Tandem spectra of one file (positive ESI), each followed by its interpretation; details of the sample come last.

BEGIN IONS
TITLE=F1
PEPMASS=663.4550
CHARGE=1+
109.104 9
119.086 7
201.164 8
251.043 14
282.733 10
299.256 11
300.256 8
327.076 19 C18H16O4P+
353.188 8
367.324 12
381.148 7
383.144 24 C22H24O4P+
384.149 8
439.204 53 C26H32O4P+
440.207 11
495.267 76 C30H40O4P+ loss of C12H24
496.268 18
497.270 12
551.328 92 C34H48O4P+ loss of C8H16
552.325 20
553.342 8
607.390 34 C38H56O4P+ loss of C4H8
608.403 16
642.482 11
660.487 13
661.420 18
661.531 49
663.458 100 C42H64O4P+ precursor
END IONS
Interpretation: Formula C42H63O4P, ion [M+H]+. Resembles Tris(2,4-di-tert-butylphenyl)phosphate (CC(C)(C)c1ccc(OP(=O)(Oc2ccc(C(C)(C)C)cc2C(C)(C)C)Oc2ccc(C(C)(C)C)cc2C(C)(C)C)c(C(C)(C)C)c1) but not peak for peak; possibly an isomer. (Organic phosphoric acids and derivatives). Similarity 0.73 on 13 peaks. It comes off at 673 s.

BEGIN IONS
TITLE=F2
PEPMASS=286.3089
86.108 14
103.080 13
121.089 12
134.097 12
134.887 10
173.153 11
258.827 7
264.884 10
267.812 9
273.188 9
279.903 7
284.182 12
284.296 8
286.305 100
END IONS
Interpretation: No annotation. It comes off at 673 s.

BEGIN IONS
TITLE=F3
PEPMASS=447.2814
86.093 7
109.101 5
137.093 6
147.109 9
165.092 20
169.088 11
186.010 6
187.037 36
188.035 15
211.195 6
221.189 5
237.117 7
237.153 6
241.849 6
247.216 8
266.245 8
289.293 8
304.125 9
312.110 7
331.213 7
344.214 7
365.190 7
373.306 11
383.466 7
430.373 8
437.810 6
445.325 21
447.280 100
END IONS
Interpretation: No annotation. It comes off at 686 s.

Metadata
Species: Mus musculus
Mass spectrometer: maXis
Preparation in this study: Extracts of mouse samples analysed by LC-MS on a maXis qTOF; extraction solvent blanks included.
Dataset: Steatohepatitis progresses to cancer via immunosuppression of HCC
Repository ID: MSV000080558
